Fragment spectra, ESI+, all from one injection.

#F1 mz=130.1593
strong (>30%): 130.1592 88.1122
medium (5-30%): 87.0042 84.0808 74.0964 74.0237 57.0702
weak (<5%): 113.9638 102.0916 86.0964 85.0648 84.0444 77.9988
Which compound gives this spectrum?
Ion formula C8H20N+; adduct and structure open. Retention time: 323 s.
Peak assignments: m/z 57.0702 C4H9+ (loss of C4H11N); m/z 74.0964 C4H12N+ (loss of C4H8); m/z 86.0964 C5H12N+ (loss of C3H8); m/z 88.1122 C5H14N+ (loss of C3H6); m/z 130.1592 precursor

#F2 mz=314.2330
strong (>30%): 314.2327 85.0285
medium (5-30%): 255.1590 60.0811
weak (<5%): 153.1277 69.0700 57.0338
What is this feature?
Level 3: CAR 10:1 | C17H31NO4 | [M+H]+. The chain is known only by its carbons and double bonds. Retention time: 324 s.
Peak assignments: m/z 60.0811 C3H10N+; m/z 85.0285 C4H5O2+; m/z 255.1590 C14H23O4+ (loss of C3H9N); m/z 314.2327 precursor

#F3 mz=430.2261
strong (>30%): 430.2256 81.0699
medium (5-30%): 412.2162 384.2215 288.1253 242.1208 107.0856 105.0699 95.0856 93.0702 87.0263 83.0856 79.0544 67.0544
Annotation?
Ion formula C21H36NO6S+; adduct and structure open. Retention time: 324 s.
Peak assignments: m/z 67.0544 C5H7+; m/z 79.0544 C6H7+; m/z 81.0699 C6H9+; m/z 83.0856 C6H11+; m/z 87.0263 C4H7S+; m/z 93.0702 C7H9+; m/z 95.0856 C7H11+; m/z 105.0699 C8H9+; m/z 107.0856 C8H11+; m/z 242.1208 C12H20NO2S+ (loss of C9H16O4); m/z 288.1253 C13H22NO4S+ (loss of C8H14O2); m/z 384.2215 C20H34NO4S+ (loss of CH2O2); m/z 412.2162 C21H34NO5S+ (loss of H2O); m/z 430.2256 precursor

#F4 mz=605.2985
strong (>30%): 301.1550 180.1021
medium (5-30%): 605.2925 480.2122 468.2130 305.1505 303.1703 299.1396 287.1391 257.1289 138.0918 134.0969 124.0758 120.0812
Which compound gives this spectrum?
C33H41N4O7+; most likely C33H40N4O7 as [M+H]+. No structure assigned. Class: Tetrapyrroles and derivatives. Retention time: 325 s.
Peak assignments: m/z 120.0812 C8H10N+; m/z 124.0758 C7H10NO+; m/z 134.0969 C9H12N+; m/z 138.0918 C8H12NO+; m/z 180.1021 C10H14NO2+; m/z 257.1289 C15H17N2O2+; m/z 287.1391 C16H19N2O3+; m/z 299.1396 C17H19N2O3+; m/z 301.1550 C17H21N2O3+; m/z 303.1703 C17H23N2O3+; m/z 305.1505 C16H21N2O4+; m/z 468.2130 C25H30N3O6+ (loss of C8H11NO); m/z 480.2122 C26H30N3O6+ (loss of C7H11NO); m/z 605.2925 precursor

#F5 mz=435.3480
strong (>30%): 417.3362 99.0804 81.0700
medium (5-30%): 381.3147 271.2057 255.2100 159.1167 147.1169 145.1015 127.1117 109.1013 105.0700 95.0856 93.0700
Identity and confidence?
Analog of Panaxatriol (CC1(C)CCCC(C)(C2CCC3(C)C2C(O)CC2C4(C)CCC(O)C(C)(C)C4C(O)CC23C)O1); mass difference -42.0470, -C3H6. So [M+H]+ of C27H46O4. The link is tentative. Retention time: 326 s.
Peak assignments: m/z 81.0700 C6H9+; m/z 93.0700 C7H9+; m/z 95.0856 C7H11+; m/z 99.0804 C6H11O+; m/z 105.0700 C8H9+; m/z 109.1013 C8H13+; m/z 127.1117 C8H15O+; m/z 145.1015 C11H13+; m/z 147.1169 C11H15+; m/z 159.1167 C12H15+; m/z 381.3147 C27H41O+ (loss of 3 H2O); m/z 417.3362 C27H45O3+ (loss of H2O)

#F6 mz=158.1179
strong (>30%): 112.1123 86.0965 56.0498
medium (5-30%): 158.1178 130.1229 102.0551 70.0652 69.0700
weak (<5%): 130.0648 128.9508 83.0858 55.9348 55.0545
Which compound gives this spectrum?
C8H16NO2+; most likely C8H15NO2 as [M+H]+. No structure assigned. Retention time: 327 s.
Peak assignments: m/z 56.0498 C3H6N+ (loss of C5H10O2); m/z 69.0700 C5H9+ (loss of C3H7NO2); m/z 70.0652 C4H8N+ (loss of C4H8O2); m/z 86.0965 C5H12N+ (loss of C3H4O2); m/z 102.0551 C4H8NO2+ (loss of C4H8); m/z 112.1123 C7H14N+ (loss of CH2O2); m/z 130.1229 C7H16NO+ (loss of CO); m/z 158.1178 precursor
Ranked candidates for C8H15NO2 [M+H]+: 2-(ethenylamino)-4-methylpentanoic acid, C=CNC(CC(C)C)C(=O)O (0.13); 2-methyl-4-(2-methylpropyl)-1,3-oxazolidin-5-one, CC(C)CC1NC(C)OC1=O (0.04); not listed (0.83)

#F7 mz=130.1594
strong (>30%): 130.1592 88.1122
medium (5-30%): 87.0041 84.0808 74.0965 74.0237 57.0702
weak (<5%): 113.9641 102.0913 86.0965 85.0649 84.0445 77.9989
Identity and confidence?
Ion formula C8H20N+; adduct and structure open. Retention time: 327 s.
Peak assignments: m/z 57.0702 C4H9+ (loss of C4H11N); m/z 74.0965 C4H12N+ (loss of C4H8); m/z 86.0965 C5H12N+ (loss of C3H8); m/z 88.1122 C5H14N+ (loss of C3H6); m/z 130.1592 precursor

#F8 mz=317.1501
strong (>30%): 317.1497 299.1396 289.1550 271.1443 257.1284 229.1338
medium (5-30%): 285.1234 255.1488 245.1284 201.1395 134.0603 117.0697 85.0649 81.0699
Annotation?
Ion formula C17H21N2O4+; adduct and structure open. Retention time: 328 s.
Peak assignments: m/z 81.0699 C6H9+; m/z 85.0649 C5H9O+; m/z 117.0697 C9H9+; m/z 134.0603 C8H8NO+ (loss of C9H13NO3); m/z 201.1395 C13H17N2+ (loss of C4H4O4); m/z 229.1338 C14H17N2O+ (loss of C3H4O3); m/z 245.1284 C14H17N2O2+ (loss of C3H4O2); m/z 255.1488 C16H19N2O+ (loss of CH2O3); m/z 257.1284 C15H17N2O2+ (loss of C2H4O2); m/z 271.1443 C16H19N2O2+ (loss of CH2O2); m/z 285.1234 C16H17N2O3+ (loss of CH4O); m/z 289.1550 C16H21N2O3+ (loss of CO); m/z 299.1396 C17H19N2O3+ (loss of H2O); m/z 317.1497 precursor

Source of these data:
Organism: Mus musculus
MS platform: Q Exactive
Dataset: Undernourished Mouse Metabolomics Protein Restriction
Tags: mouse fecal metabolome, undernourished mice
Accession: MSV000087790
